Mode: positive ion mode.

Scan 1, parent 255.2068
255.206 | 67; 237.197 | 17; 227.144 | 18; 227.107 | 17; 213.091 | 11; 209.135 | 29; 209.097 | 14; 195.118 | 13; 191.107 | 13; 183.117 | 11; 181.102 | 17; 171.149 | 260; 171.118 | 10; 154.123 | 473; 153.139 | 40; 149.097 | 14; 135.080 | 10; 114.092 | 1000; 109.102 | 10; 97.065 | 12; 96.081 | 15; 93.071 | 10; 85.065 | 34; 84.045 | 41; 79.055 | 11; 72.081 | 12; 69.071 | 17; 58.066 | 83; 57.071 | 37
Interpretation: Ion formula C14H27N2O2+; adduct and structure open. Class: Fatty Acyls. Confidence 1.00. RT 291 s.
Assigned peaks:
  255.206 = C14H27N2O2+ (precursor)
  171.149 = C9H19N2O+ loss of C5H8O
  154.123 = C9H16NO+
  114.092 = C6H12NO+
  84.045 = C4H6NO+
  58.066 = C3H8N+

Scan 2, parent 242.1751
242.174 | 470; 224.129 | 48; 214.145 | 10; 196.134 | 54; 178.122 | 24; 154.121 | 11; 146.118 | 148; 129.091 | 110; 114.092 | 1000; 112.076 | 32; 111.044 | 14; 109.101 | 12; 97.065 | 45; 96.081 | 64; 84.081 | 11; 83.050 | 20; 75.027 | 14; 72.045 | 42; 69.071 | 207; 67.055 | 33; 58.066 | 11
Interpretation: Ion formula C13H24NO3+; adduct and structure open. Confidence 0.99. RT 286 s.
Assigned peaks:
  242.174 = C13H24NO3+ (precursor)
  196.134 = C11H18NO2+ loss of C2H6O
  146.118 = C7H16NO2+ loss of C6H8O
  129.091 = C7H13O2+
  114.092 = C6H12NO+
  97.065 = C6H9O+
  96.081 = C6H10N+
  72.045 = C3H6NO+
  69.071 = C5H9+

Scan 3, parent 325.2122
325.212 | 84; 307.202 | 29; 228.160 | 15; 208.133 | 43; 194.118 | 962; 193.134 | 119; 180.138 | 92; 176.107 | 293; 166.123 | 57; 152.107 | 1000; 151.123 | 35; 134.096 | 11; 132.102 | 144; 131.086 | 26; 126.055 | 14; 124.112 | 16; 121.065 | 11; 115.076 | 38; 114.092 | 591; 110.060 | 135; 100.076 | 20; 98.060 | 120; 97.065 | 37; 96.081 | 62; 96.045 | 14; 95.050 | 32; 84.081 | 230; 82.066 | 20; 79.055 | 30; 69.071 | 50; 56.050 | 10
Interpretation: Ion C17H29N2O4+, likely [M+H]+ of C17H28N2O4; structure open. Class: Fatty Acyls. Confidence 0.93. RT 294 s.
Assigned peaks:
  325.212 = C17H29N2O4+ (precursor)
  208.133 = C12H18NO2+
  194.118 = C11H16NO2+
  193.134 = C11H17N2O+
  180.138 = C11H18NO+
  176.107 = C11H14NO+
  166.123 = C10H16NO+
  152.107 = C9H14NO+
  132.102 = C6H14NO2+
  114.092 = C6H12NO+
  110.060 = C6H8NO+
  98.060 = C5H8NO+
  96.081 = C6H10N+
  84.081 = C5H10N+
  69.071 = C5H9+

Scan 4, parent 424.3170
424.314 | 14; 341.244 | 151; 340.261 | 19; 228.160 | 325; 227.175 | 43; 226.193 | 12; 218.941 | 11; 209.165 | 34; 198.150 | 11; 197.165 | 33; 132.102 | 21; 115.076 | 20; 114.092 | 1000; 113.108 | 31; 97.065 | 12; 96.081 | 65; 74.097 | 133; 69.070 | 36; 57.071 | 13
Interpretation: Formula only (level 4): C23H41N3O4, [M+H]+. RT 300 s.
Assigned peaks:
  424.314 = C23H42N3O4+ (precursor)
  341.244 = C18H33N2O4+ loss of C5H9N
  228.160 = C12H22NO3+
  227.175 = C12H23N2O2+
  114.092 = C6H12NO+
  96.081 = C6H10N+
  74.097 = C4H12N+

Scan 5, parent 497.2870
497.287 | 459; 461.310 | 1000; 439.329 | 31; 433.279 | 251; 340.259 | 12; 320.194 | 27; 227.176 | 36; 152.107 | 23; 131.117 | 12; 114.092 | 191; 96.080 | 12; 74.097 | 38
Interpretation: Unassigned. RT 291 s.

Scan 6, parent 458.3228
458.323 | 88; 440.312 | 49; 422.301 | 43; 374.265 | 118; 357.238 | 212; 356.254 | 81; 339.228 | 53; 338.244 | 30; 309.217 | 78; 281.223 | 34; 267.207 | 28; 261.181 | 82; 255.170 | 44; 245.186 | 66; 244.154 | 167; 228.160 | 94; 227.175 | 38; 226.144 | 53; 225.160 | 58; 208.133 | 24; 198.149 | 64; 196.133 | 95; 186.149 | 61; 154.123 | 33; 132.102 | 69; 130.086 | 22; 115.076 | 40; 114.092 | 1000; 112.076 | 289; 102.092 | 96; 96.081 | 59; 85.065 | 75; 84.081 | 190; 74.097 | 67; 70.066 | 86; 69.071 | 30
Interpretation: Ion C23H44N3O6+, likely [M+H]+ of C23H43N3O6; structure open. Confidence 0.92. RT 291 s.
Assigned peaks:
  458.323 = C23H44N3O6+ (precursor)
  339.228 = C18H31N2O4+
  261.181 = C12H25N2O4+
  255.170 = C13H23N2O3+
  245.186 = C12H25N2O3+
  244.154 = C12H22NO4+
  228.160 = C12H22NO3+
  226.144 = C12H20NO3+
  225.160 = C12H21N2O2+
  198.149 = C11H20NO2+
  196.133 = C11H18NO2+
  186.149 = C10H20NO2+
  132.102 = C6H14NO2+
  114.092 = C6H12NO+
  112.076 = C6H10NO+
  102.092 = C5H12NO+
  96.081 = C6H10N+
  85.065 = C5H9O+
  84.081 = C5H10N+
  74.097 = C4H12N+
  70.066 = C4H8N+

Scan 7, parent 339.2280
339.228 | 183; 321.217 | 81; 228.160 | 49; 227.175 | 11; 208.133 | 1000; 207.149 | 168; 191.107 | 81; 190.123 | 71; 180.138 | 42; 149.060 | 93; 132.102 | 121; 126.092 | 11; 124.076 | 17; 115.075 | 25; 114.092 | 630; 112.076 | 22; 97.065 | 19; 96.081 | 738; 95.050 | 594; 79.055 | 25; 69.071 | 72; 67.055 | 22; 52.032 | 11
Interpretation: Ion C18H31N2O4+, likely [M+H]+ of C18H30N2O4; structure open. Confidence 0.90. RT 283 s.
Assigned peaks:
  339.228 = C18H31N2O4+ (precursor)
  228.160 = C12H22NO3+
  208.133 = C12H18NO2+
  207.149 = C12H19N2O+
  191.107 = C12H15O2+
  190.123 = C12H16NO+
  180.138 = C11H18NO+
  149.060 = C9H9O2+
  132.102 = C6H14NO2+
  114.092 = C6H12NO+
  96.081 = C6H10N+
  95.050 = C6H7O+
  69.071 = C5H9+

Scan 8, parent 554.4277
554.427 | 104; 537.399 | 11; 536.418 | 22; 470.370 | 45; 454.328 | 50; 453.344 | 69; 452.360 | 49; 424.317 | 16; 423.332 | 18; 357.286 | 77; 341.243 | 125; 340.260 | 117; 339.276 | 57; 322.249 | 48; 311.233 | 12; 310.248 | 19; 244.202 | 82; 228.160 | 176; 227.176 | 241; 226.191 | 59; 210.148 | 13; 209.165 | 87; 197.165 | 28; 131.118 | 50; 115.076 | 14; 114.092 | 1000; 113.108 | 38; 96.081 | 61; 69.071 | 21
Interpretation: Ion C29H56N5O5+, likely [M+H]+ of C29H55N5O5; structure open. Confidence 0.98. RT 299 s.
Assigned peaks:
  554.427 = C29H56N5O5+ (precursor)
  453.344 = C24H45N4O4+
  341.243 = C16H31N5O3+•
  322.249 = C18H32N3O2+
  244.202 = C12H26N3O2+
  228.160 = C12H22NO3+
  227.176 = C12H23N2O2+
  226.191 = C12H24N3O+
  209.165 = C12H21N2O+
  131.118 = C6H15N2O+
  114.092 = C6H12NO+
  96.081 = C6H10N+

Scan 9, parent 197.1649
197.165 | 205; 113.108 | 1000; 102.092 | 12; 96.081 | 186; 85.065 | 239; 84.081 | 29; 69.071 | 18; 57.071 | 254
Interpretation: Ion C11H21N2O+, likely [M+H]+ of C11H20N2O; structure open. Confidence 0.95. RT 298 s.
Assigned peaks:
  197.165 = C11H21N2O+ (precursor)
  113.108 = C6H13N2+ loss of C5H8O
  96.081 = C6H10N+
  85.065 = C5H9O+
  57.071 = C4H9+

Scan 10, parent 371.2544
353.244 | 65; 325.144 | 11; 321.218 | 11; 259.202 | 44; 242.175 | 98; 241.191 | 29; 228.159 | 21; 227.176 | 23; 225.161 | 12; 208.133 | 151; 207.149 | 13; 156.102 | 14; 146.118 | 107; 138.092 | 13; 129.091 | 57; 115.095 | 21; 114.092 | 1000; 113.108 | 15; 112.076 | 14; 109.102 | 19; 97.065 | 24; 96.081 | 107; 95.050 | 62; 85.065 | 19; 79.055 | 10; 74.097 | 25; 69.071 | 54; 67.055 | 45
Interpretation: Ion C19H35N2O5+, likely [M+H]+ of C19H34N2O5; structure open. Class: Fatty Acyls. Confidence 0.90. RT 291 s.
Assigned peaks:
  259.202 = C13H27N2O3+
  242.175 = C13H24NO3+
  208.133 = C12H18NO2+
  146.118 = C7H16NO2+
  129.091 = C7H13O2+
  114.092 = C6H12NO+
  96.081 = C6H10N+
  95.050 = C6H7O+
  69.071 = C5H9+
  67.055 = C5H7+

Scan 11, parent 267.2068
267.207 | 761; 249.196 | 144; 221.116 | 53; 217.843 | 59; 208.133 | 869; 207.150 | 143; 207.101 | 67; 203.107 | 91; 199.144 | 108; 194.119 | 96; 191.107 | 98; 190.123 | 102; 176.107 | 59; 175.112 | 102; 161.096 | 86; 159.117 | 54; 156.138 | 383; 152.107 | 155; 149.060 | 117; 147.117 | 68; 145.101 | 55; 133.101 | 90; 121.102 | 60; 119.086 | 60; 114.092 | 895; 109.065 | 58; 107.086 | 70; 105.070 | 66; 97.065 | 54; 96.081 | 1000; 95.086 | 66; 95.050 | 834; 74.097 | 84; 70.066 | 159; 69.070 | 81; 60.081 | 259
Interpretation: Ion formula probably C15H27N2O2+. Confidence 0.79. RT 291 s.
Assigned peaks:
  267.207 = C15H27N2O2+ (precursor)
  249.196 = C15H25N2O+ loss of H2O
  208.133 = C12H18NO2+ loss of C3H9N
  207.150 = C12H19N2O+ loss of C3H8O
  199.144 = C10H19N2O2+ loss of C5H8
  194.119 = C11H16NO2+ loss of C4H11N
  190.123 = C12H16NO+ loss of C3H11NO
  175.112 = C12H15O+ loss of C3H12N2O
  159.117 = C12H15+
  156.138 = C9H18NO+
  152.107 = C9H14NO+
  147.117 = C11H15+
  145.101 = C11H13+
  133.101 = C10H13+
  121.102 = C9H13+
  119.086 = C9H11+
  114.092 = C6H12NO+
  109.065 = C7H9O+
  107.086 = C8H11+
  105.070 = C8H9+
  97.065 = C6H9O+
  96.081 = C6H10N+
  95.086 = C7H11+
  95.050 = C6H7O+
  74.097 = C4H12N+
  70.066 = C4H8N+
  69.070 = C5H9+
  60.081 = C3H10N+

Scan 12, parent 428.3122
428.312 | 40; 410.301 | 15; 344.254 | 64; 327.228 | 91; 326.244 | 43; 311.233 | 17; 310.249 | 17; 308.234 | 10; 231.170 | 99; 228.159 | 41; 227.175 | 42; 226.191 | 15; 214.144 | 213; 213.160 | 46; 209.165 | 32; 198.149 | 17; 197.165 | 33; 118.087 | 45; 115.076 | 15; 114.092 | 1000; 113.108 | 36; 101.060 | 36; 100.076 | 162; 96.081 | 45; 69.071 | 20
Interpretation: Ion C22H42N3O5+, likely [M+H]+ of C22H41N3O5; structure open. Class: Fatty Acyls. Confidence 0.93. RT 293 s.
Assigned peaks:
  428.312 = C22H42N3O5+ (precursor)
  231.170 = C11H23N2O3+
  228.159 = C12H22NO3+
  227.175 = C12H23N2O2+
  214.144 = C11H20NO3+
  213.160 = C11H21N2O2+
  118.087 = C5H12NO2+
  114.092 = C6H12NO+
  100.076 = C5H10NO+
  96.081 = C6H10N+

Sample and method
Source given for the study: environmental samples
Acquired on: Q Exactive HF
Preparation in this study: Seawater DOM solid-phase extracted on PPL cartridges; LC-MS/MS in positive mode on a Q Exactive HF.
Material: seawater dissolved organic matter
Method: LC-MS/MS positive mode, Q Exactive HF
Extract: PPL solid-phase extraction
Setting: incubation experiment E1
Dataset: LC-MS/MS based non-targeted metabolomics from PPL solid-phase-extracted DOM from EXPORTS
